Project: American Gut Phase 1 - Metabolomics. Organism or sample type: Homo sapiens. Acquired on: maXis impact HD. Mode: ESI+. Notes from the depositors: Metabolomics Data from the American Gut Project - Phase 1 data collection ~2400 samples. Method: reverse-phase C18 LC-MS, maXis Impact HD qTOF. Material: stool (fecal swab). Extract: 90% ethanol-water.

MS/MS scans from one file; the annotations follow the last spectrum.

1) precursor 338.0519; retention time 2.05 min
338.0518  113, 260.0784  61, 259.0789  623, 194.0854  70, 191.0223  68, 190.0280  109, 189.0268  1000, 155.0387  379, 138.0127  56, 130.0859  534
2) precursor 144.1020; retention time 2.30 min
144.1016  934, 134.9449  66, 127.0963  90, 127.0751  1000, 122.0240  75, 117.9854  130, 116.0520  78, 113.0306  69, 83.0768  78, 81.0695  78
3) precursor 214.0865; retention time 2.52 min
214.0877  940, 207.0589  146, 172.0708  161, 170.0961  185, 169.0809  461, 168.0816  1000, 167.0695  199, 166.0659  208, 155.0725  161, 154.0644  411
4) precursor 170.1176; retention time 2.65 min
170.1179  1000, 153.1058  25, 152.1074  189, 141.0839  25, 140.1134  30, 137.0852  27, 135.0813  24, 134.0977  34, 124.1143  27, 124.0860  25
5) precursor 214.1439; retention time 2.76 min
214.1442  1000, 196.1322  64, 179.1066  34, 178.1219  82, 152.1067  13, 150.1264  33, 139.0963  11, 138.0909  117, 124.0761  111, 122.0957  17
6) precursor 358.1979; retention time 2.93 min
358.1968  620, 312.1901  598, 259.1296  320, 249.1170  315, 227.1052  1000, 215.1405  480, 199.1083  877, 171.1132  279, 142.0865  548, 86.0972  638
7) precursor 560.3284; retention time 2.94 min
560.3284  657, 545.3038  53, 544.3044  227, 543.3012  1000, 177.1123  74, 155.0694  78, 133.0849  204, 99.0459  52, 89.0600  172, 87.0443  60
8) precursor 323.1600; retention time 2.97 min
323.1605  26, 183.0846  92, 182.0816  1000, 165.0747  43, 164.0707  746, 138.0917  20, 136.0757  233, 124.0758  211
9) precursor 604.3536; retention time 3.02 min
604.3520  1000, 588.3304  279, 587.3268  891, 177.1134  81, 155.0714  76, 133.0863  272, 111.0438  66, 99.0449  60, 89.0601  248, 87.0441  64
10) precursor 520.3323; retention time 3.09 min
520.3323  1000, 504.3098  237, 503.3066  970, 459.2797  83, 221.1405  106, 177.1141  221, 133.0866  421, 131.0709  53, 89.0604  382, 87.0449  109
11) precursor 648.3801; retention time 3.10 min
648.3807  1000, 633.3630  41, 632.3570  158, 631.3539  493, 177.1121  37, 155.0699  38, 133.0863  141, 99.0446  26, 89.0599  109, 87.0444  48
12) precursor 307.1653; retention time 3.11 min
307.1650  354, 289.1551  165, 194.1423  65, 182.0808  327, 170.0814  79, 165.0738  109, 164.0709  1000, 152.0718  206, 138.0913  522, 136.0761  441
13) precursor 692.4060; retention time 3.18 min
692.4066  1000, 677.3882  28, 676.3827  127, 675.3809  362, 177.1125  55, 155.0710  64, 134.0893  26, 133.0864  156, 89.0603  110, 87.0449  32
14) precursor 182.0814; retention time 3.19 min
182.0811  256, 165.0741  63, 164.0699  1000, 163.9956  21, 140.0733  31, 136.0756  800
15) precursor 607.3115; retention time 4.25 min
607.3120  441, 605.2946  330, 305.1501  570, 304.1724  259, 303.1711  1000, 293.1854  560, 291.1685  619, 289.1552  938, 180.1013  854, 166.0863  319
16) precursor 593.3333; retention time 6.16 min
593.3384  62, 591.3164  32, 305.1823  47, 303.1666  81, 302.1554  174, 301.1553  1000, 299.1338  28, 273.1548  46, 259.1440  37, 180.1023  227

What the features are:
1 (338.0519): C8H15N7O2S3, seen as [M+H]+; assigned to famotidine, NC(N)=Nc1nc(CSCCC(N)=NS(N)(=O)=O)cs1. (p = 0.91).
Candidates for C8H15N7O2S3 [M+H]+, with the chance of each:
91% famotidine, NC(N)=Nc1nc(CSCCC(N)=NS(N)(=O)=O)cs1
9% none of these
2 (144.1020): Ion formula C7H14NO2+; adduct and structure open.
3 (214.0865): C13H12NO2+; most likely C13H11NO2 as [M+H]+. No structure assigned.
Candidates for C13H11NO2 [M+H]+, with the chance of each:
15% 2,3-dihydro-1H-cyclopenta[b]quinoline-9-carboxylic acid, O=C(O)c1c2c(nc3ccccc13)CCC2
85% none of these
4 (170.1176): Ion formula C9H16NO2+; adduct and structure open.
5 (214.1439): C11H20NO3+; most likely C11H19NO3 as [M+H]+. No structure assigned.
6 (358.1979): C16H28N3O6+; most likely C16H27N3O6 as [M+H]+. No structure assigned. Likely class: Carboxylic acids and derivatives. (p = 0.93)
7 (560.3284): C24H50NO13+; most likely C24H46O13 as [M+NH4]+. No structure assigned. (p = 0.95)
8 (323.1600): Best ion formula, uncertain: C16H23N2O5+.
9 (604.3536): C26H54NO14+; most likely C26H50O14 as [M+NH4]+. No structure assigned. (p = 0.95)
10 (520.3323): Ion formula C22H50NO12+; adduct and structure open.
11 (648.3801): C28H58NO15+; most likely C28H54O15 as [M+NH4]+. No structure assigned. (p = 0.94).
Candidates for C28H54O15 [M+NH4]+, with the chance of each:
8% OCCOCCOCCOCCOCCOCCOC1COC2C(OCCOCCOCCOCCOCCO)COC12 (in silico)
5% O=C(O)CCCCC(=O)OCCOCCOCCOCCOCCOCCOCCOCCOCCOCCOCCO
87% none of these
12 (307.1653): Ion formula C16H23N2O4+; adduct and structure open.
13 (692.4060): C30H62NO16+; most likely C30H58O16 as [M+NH4]+. No structure assigned.
Candidates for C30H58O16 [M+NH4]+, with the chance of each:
8% OCCOCCOCCOCCOCCOCCOC1COC2C(OCCOCCOCCOCCOCCOCCO)COC12 (in silico)
4% O=C(O)CCCCC(=O)OCCOCCOCCOCCOCCOCCOCCOCCOCCOCCOCCOCCO
3% O=C(CCCCC(=O)OCCOCCOCCOCCOCCOCCO)OCCOCCOCCOCCOCCOCCO (in silico)
85% none of these
14 (182.0814): C9H12NO3+; most likely C9H11NO3 as [M+H]+. No structure assigned. (p = 0.99)
15 (607.3115): C33H43N4O7+; most likely C33H42N4O7 as [M+H]+. No structure assigned. (p = 0.90)
16 (593.3333): C33H45N4O6+; most likely C33H44N4O6 as [M+H]+. No structure assigned. (p = 0.95).
Candidates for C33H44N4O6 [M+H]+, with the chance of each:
45% Urobilinogen, CCC1=C(C)C(Cc2[nH]c(Cc3[nH]c(CC4NC(=O)C(C)=C4CC)c(C)c3CCC(=O)O)c(CCC(=O)O)c2C)NC1=O
55% none of these
